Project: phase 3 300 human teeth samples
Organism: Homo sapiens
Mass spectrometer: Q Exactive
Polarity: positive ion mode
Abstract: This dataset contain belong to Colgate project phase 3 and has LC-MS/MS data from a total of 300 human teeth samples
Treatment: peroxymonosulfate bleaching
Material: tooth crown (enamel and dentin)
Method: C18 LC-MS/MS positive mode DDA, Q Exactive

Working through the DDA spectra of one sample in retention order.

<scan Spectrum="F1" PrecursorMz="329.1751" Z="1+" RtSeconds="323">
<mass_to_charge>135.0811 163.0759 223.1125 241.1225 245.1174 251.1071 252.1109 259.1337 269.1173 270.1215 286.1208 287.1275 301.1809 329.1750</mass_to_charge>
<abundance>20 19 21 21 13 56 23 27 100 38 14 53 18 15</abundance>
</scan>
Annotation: Ion C20H25O4+, likely [M+H]+ of C20H24O4; structure open.
Peaks:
- 135.0811 = C9H11O+
- 163.0759 = C10H11O2+
- 223.1125 = C16H15O+
- 241.1225 = C16H17O2+ loss of C4H8O2
- 245.1174 = C15H17O3+ loss of C5H8O
- 251.1071 = C17H15O2+ loss of C3H10O2
- 259.1337 = C16H19O3+ loss of C4H6O
- 269.1173 = C17H17O3+ loss of C3H8O
- 286.1208 = C17H18O4+•
- 287.1275 = C17H19O4+ loss of C3H6
- 301.1809 = C19H25O3+ loss of CO
- 329.1750 = C20H25O4+ precursor

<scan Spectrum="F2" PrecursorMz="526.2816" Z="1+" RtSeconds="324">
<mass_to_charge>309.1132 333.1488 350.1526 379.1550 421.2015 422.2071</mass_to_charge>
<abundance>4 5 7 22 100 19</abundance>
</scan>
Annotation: The ion is C30H40NO7+. This ion alone may not settle the call.
Peaks:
- 309.1132 = C19H17O4+
- 333.1488 = C22H21O3+
- 379.1550 = C23H23O5+
- 421.2015 = C26H29O5+

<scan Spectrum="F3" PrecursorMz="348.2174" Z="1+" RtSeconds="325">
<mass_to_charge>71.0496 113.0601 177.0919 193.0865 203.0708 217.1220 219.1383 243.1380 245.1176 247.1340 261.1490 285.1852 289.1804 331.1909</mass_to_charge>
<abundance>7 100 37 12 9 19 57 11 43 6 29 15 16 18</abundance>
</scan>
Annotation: Ion C20H30NO4+, likely [M+NH4]+ of C20H26O4; structure open.
Peaks:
- 71.0496 = C4H7O+
- 113.0601 = C6H9O2+
- 177.0919 = C11H13O2+
- 193.0865 = C11H13O3+
- 203.0708 = C12H11O3+
- 217.1220 = C14H17O2+
- 219.1383 = C14H19O2+
- 243.1380 = C16H19O2+
- 245.1176 = C15H17O3+
- 247.1340 = C15H19O3+
- 261.1490 = C16H21O3+ loss of C4H9NO
- 285.1852 = C19H25O2+ loss of CH5NO2
- 289.1804 = C18H25O3+ loss of C2H5NO
- 331.1909 = C20H27O4+ loss of NH3

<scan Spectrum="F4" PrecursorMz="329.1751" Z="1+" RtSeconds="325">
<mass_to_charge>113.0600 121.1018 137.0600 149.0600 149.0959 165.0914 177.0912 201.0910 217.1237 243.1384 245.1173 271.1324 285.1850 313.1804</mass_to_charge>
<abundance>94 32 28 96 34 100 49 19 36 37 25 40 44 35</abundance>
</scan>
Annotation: The ion is C20H25O4+.
Peaks:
- 113.0600 = C6H9O2+
- 121.1018 = C9H13+
- 137.0600 = C8H9O2+
- 149.0600 = C9H9O2+
- 149.0959 = C10H13O+
- 165.0914 = C10H13O2+
- 177.0912 = C11H13O2+
- 201.0910 = C13H13O2+
- 217.1237 = C14H17O2+
- 243.1384 = C16H19O2+ loss of C4H6O2
- 245.1173 = C15H17O3+ loss of C5H8O
- 271.1324 = C17H19O3+ loss of C3H6O
- 285.1850 = C19H25O2+ loss of CO2

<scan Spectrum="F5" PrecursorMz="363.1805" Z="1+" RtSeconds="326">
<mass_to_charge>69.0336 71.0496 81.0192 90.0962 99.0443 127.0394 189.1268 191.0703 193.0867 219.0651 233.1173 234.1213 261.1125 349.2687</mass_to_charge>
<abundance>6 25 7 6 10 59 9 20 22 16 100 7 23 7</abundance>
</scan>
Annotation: Ion C20H27O6+, likely [M+H]+ of C20H26O6; structure open.
Peaks:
- 69.0336 = C4H5O+
- 71.0496 = C4H7O+
- 81.0192 = CH5O4+
- 99.0443 = C5H7O2+
- 127.0394 = C6H7O3+
- 191.0703 = C11H11O3+
- 193.0867 = C11H13O3+
- 219.0651 = C12H11O4+
- 233.1173 = C14H17O3+
- 261.1125 = C15H17O4+

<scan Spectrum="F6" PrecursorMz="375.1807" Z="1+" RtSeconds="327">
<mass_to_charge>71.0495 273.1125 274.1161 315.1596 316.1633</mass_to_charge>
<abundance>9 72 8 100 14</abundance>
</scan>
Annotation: Ion C21H27O6+, likely [M+H]+ of C21H26O6; structure open.
Peaks:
- 71.0495 = C4H7O+
- 273.1125 = C16H17O4+
- 315.1596 = C19H23O4+ loss of C2H4O2

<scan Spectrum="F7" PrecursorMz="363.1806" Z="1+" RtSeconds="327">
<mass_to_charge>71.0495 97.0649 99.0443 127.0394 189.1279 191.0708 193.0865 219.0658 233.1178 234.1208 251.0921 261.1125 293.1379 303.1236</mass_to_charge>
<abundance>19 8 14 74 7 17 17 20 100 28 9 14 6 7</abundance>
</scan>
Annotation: Ion C20H27O6+, likely [M+H]+ of C20H26O6; structure open.
Peaks:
- 71.0495 = C4H7O+
- 97.0649 = C6H9O+
- 99.0443 = C5H7O2+
- 127.0394 = C6H7O3+
- 189.1279 = C13H17O+
- 191.0708 = C11H11O3+
- 193.0865 = C11H13O3+
- 219.0658 = C12H11O4+
- 233.1178 = C14H17O3+
- 251.0921 = C13H15O5+
- 261.1125 = C15H17O4+
- 293.1379 = C16H21O5+ loss of C4H6O
- 303.1236 = C17H19O5+ loss of C3H8O

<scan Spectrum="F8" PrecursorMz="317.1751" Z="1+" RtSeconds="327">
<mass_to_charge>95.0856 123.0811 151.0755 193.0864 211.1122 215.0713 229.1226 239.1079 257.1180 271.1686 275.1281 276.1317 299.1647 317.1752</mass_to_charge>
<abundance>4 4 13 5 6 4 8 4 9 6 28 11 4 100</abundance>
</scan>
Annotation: Ion C19H25O4+, likely [M+H]+ of C19H24O4; structure open.
Peaks:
- 95.0856 = C7H11+
- 151.0755 = C9H11O2+
- 193.0864 = C11H13O3+
- 211.1122 = C15H15O+
- 215.0713 = C13H11O3+
- 229.1226 = C15H17O2+ loss of C4H8O2
- 239.1079 = C16H15O2+ loss of C3H10O2
- 257.1180 = C16H17O3+ loss of C3H8O
- 275.1281 = C16H19O4+ loss of C3H6
- 299.1647 = C19H23O3+ loss of H2O
- 317.1752 = C19H25O4+ precursor

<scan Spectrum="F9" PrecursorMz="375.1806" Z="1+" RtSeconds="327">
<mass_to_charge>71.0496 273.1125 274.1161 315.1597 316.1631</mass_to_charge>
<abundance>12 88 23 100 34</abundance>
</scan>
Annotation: Ion C21H27O6+, likely [M+H]+ of C21H26O6; structure open.
Peaks:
- 71.0496 = C4H7O+
- 273.1125 = C16H17O4+
- 315.1597 = C19H23O4+ loss of C2H4O2

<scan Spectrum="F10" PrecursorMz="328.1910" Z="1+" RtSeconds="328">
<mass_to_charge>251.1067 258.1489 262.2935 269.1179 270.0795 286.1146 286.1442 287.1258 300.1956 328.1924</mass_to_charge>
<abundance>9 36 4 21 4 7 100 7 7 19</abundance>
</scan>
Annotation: The ion is C20H26NO3+.
Peaks:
- 251.1067 = C17H15O2+ loss of C3H11NO
- 258.1489 = C16H20NO2+ loss of C4H6O
- 269.1179 = C17H17O3+ loss of C3H9N
- 286.1442 = C17H20NO3+ loss of C3H6
- 300.1956 = C19H26NO2+ loss of CO
- 328.1924 = C20H26NO3+ precursor

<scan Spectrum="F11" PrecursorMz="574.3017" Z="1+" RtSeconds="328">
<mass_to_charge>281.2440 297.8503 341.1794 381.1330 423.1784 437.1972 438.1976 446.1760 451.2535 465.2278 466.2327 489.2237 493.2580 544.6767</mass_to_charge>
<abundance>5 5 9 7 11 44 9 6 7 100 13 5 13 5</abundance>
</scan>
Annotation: Not annotated.

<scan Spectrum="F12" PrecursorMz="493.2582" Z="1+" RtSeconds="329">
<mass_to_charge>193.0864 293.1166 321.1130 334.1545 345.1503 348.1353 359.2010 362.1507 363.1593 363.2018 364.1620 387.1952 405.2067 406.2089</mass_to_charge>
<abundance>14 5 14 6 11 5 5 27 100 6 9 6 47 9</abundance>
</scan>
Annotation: Unknown.

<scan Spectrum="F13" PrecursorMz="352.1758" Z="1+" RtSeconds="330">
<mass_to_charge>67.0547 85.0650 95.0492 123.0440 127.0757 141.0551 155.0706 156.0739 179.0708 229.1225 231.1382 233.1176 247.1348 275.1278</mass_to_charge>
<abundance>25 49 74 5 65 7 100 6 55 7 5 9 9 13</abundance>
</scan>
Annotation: Ion C18H26NO6+, likely [M+NH4]+ of C18H22O6; structure open.
Peaks:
- 67.0547 = C5H7+
- 85.0650 = C5H9O+
- 95.0492 = C6H7O+
- 123.0440 = C7H7O2+
- 127.0757 = C7H11O2+
- 141.0551 = C7H9O3+
- 155.0706 = C8H11O3+
- 179.0708 = C10H11O3+
- 229.1225 = C15H17O2+
- 231.1382 = C15H19O2+
- 233.1176 = C14H17O3+
- 275.1278 = C16H19O4+ loss of C2H7NO2

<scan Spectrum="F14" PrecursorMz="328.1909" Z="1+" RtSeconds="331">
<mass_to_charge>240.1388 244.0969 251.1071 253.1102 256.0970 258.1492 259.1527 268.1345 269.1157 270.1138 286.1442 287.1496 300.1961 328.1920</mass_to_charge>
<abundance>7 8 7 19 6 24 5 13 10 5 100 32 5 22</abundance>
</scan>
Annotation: The ion is C20H26NO3+.
Peaks:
- 240.1388 = C16H18NO+ loss of C4H8O2
- 244.0969 = C14H14NO3+ loss of C6H12
- 251.1071 = C17H15O2+ loss of C3H11NO
- 253.1102 = C16H15NO2+•
- 256.0970 = C15H14NO3+ loss of C5H12
- 258.1492 = C16H20NO2+ loss of C4H6O
- 268.1345 = C17H18NO2+ loss of C3H8O
- 270.1138 = C16H16NO3+ loss of C4H10
- 286.1442 = C17H20NO3+ loss of C3H6
- 300.1961 = C19H26NO2+ loss of CO
- 328.1920 = C20H26NO3+ precursor

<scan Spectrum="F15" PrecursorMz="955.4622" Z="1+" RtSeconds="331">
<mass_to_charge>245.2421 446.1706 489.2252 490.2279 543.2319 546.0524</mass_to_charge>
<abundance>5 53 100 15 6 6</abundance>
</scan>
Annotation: No annotation.

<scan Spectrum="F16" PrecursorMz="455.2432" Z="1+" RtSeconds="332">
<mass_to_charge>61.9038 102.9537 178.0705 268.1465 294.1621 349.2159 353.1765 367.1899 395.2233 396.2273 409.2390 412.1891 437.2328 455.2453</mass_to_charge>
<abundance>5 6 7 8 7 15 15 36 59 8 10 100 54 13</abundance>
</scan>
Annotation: The ion is C27H35O6+.
Peaks:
- 349.2159 = C24H29O2+
- 353.1765 = C22H25O4+
- 367.1899 = C23H27O4+ loss of C4H8O2
- 395.2233 = C25H31O4+ loss of C2H4O2
- 409.2390 = C26H33O4+ loss of CH2O2
- 412.1891 = C24H28O6+•
- 437.2328 = C27H33O5+ loss of H2O
- 455.2453 = C27H35O6+ precursor

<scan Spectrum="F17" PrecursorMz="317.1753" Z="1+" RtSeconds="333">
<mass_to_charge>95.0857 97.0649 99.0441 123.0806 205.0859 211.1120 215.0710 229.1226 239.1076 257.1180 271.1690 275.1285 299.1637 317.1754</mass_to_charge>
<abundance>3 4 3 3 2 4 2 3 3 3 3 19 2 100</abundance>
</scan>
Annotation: The ion is C19H25O4+.
Peaks:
- 95.0857 = C7H11+
- 97.0649 = C6H9O+
- 99.0441 = C5H7O2+
- 205.0859 = C12H13O3+
- 211.1120 = C15H15O+
- 215.0710 = C13H11O3+
- 229.1226 = C15H17O2+ loss of C4H8O2
- 239.1076 = C16H15O2+ loss of C3H10O2
- 257.1180 = C16H17O3+ loss of C3H8O
- 271.1690 = C18H23O2+ loss of CH2O2
- 275.1285 = C16H19O4+ loss of C3H6
- 299.1637 = C19H23O3+ loss of H2O
- 317.1754 = C19H25O4+ precursor

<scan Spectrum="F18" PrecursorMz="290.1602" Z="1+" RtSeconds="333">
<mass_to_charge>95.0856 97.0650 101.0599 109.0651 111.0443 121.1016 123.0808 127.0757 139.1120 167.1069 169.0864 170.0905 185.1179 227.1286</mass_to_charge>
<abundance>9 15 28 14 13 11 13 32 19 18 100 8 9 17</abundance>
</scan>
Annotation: Ion C13H24NO6+, likely [M+NH4]+ of C13H20O6; structure open.
Chance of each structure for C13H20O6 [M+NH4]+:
- 6,8-dioxotridecanedioic acid, O=C(O)CCCCC(=O)CC(=O)CCCCC(=O)O (5%)
- CCC1CC(=O)OC(C)CC(=O)OC(C)CC(=O)O1 (3%)
- CC(C)(CC(=O)CC(=O)CC(C)(C)C(=O)O)C(=O)O (in silico) (3%)
- not listed (89%)
Peaks:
- 95.0856 = C7H11+
- 97.0650 = C6H9O+
- 101.0599 = C5H9O2+
- 109.0651 = C7H9O+
- 111.0443 = C6H7O2+
- 121.1016 = C9H13+
- 127.0757 = C7H11O2+
- 139.1120 = C9H15O+
- 167.1069 = C10H15O2+
- 169.0864 = C9H13O3+
- 185.1179 = C10H17O3+
- 227.1286 = C12H19O4+ loss of CH5NO2

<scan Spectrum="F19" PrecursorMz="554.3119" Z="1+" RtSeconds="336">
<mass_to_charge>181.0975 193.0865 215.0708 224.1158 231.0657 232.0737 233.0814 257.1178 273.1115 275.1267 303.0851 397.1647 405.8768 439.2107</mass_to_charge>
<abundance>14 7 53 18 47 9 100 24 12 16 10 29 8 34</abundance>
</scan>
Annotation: Unknown.

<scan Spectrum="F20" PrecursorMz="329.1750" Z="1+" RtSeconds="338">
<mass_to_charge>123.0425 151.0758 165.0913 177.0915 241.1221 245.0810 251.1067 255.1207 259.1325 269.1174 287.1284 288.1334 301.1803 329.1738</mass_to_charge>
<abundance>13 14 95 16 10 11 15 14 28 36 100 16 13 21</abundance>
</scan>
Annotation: The ion is C20H25O4+.
Peaks:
- 151.0758 = C9H11O2+
- 165.0913 = C10H13O2+
- 177.0915 = C11H13O2+
- 241.1221 = C16H17O2+ loss of C4H8O2
- 245.0810 = C14H13O4+ loss of C6H12
- 251.1067 = C17H15O2+ loss of C3H10O2
- 259.1325 = C16H19O3+ loss of C4H6O
- 269.1174 = C17H17O3+ loss of C3H8O
- 287.1284 = C17H19O4+ loss of C3H6
- 301.1803 = C19H25O3+ loss of CO
- 329.1738 = C20H25O4+ precursor

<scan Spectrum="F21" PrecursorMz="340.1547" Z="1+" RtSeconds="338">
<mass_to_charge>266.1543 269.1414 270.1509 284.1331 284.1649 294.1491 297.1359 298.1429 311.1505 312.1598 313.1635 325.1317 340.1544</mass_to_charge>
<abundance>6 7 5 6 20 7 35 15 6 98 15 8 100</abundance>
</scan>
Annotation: The ion is C20H22NO4+.
Peaks:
- 266.1543 = C18H20NO+ loss of C2H2O3
- 284.1649 = C18H22NO2+ loss of C2O2
- 294.1491 = C19H20NO2+ loss of CH2O2
- 297.1359 = C18H19NO3+•
- 312.1598 = C19H22NO3+ loss of CO
- 340.1544 = C20H22NO4+ precursor

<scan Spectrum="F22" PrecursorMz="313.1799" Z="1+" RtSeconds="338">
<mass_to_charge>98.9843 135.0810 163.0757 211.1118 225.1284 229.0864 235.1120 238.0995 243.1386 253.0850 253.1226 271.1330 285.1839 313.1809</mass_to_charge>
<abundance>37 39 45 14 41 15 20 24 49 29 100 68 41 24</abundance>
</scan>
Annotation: Ion C20H25O3+, likely [M+H]+ of C20H24O3; structure open.
Peaks:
- 135.0810 = C9H11O+
- 163.0757 = C10H11O2+
- 211.1118 = C15H15O+
- 225.1284 = C16H17O+ loss of C4H8O2
- 229.0864 = C14H13O3+ loss of C6H12
- 235.1120 = C17H15O+ loss of C3H10O2
- 238.0995 = C16H14O2+•
- 243.1386 = C16H19O2+ loss of C4H6O
- 253.1226 = C17H17O2+ loss of C3H8O
- 271.1330 = C17H19O3+ loss of C3H6
- 313.1809 = C20H25O3+ precursor

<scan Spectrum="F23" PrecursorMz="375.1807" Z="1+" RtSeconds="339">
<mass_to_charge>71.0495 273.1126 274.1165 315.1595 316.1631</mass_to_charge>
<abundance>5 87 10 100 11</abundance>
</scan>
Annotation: Ion C21H27O6+, likely [M+H]+ of C21H26O6; structure open.
Peaks:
- 71.0495 = C4H7O+
- 273.1126 = C16H17O4+
- 315.1595 = C19H23O4+ loss of C2H4O2

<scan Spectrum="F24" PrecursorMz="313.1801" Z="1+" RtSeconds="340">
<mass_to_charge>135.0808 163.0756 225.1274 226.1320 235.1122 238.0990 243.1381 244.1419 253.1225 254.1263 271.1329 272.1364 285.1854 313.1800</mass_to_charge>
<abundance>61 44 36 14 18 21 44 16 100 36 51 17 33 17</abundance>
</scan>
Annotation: The ion is C20H25O3+. Class: Prenol lipids.
Peaks:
- 135.0808 = C9H11O+
- 163.0756 = C10H11O2+
- 225.1274 = C16H17O+ loss of C4H8O2
- 235.1122 = C17H15O+ loss of C3H10O2
- 238.0990 = C16H14O2+•
- 243.1381 = C16H19O2+ loss of C4H6O
- 253.1225 = C17H17O2+ loss of C3H8O
- 271.1329 = C17H19O3+ loss of C3H6
- 285.1854 = C19H25O2+ loss of CO
- 313.1800 = C20H25O3+ precursor

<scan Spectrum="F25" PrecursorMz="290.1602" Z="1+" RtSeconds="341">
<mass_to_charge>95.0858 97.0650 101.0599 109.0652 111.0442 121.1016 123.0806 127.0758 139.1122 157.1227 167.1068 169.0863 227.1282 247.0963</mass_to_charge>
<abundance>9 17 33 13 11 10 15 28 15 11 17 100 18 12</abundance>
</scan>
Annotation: Ion C13H24NO6+, likely [M+NH4]+ of C13H20O6; structure open.
Peaks:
- 95.0858 = C7H11+
- 97.0650 = C6H9O+
- 101.0599 = C5H9O2+
- 109.0652 = C7H9O+
- 111.0442 = C6H7O2+
- 121.1016 = C9H13+
- 127.0758 = C7H11O2+
- 139.1122 = C9H15O+
- 157.1227 = C9H17O2+
- 167.1068 = C10H15O2+
- 169.0863 = C9H13O3+
- 227.1282 = C12H19O4+ loss of CH5NO2

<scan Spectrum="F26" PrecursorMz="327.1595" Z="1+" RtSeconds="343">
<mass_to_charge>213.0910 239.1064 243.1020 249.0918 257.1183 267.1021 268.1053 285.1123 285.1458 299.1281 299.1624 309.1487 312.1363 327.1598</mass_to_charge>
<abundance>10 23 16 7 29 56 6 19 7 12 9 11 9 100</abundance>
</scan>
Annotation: The ion is C20H23O4+.
Peaks:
- 213.0910 = C14H13O2+
- 239.1064 = C16H15O2+ loss of C4H8O2
- 243.1020 = C15H15O3+ loss of C5H8O
- 249.0918 = C17H13O2+ loss of C3H10O2
- 257.1183 = C16H17O3+ loss of C4H6O
- 267.1021 = C17H15O3+ loss of C3H8O
- 285.1123 = C17H17O4+ loss of C3H6
- 299.1281 = C18H19O4+ loss of C2H4
- 309.1487 = C20H21O3+ loss of H2O
- 312.1363 = C19H20O4+•
- 327.1598 = C20H23O4+ precursor

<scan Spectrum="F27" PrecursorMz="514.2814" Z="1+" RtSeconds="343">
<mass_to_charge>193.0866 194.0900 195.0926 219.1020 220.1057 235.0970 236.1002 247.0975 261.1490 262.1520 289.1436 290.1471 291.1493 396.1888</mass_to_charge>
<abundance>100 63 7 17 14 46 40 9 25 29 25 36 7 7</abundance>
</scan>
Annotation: No annotation.

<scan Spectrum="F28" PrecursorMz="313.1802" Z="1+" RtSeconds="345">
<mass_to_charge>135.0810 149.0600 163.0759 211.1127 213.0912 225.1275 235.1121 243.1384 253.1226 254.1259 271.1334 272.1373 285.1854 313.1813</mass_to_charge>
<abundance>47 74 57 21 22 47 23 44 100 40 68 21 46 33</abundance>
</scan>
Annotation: Ion C20H25O3+, likely [M+H]+ of C20H24O3; structure open.
Peaks:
- 135.0810 = C9H11O+
- 149.0600 = C9H9O2+
- 163.0759 = C10H11O2+
- 211.1127 = C15H15O+
- 213.0912 = C14H13O2+
- 225.1275 = C16H17O+ loss of C4H8O2
- 235.1121 = C17H15O+ loss of C3H10O2
- 243.1384 = C16H19O2+ loss of C4H6O
- 253.1226 = C17H17O2+ loss of C3H8O
- 271.1334 = C17H19O3+ loss of C3H6
- 285.1854 = C19H25O2+ loss of CO
- 313.1813 = C20H25O3+ precursor

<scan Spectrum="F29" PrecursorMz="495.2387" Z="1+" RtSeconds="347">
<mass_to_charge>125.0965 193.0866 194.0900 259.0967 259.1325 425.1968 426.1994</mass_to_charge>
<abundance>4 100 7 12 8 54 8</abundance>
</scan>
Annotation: Unassigned.

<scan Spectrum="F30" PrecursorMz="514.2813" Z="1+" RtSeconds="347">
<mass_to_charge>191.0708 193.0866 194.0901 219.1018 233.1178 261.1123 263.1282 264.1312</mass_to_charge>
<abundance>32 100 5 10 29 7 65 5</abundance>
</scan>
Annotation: Unknown.
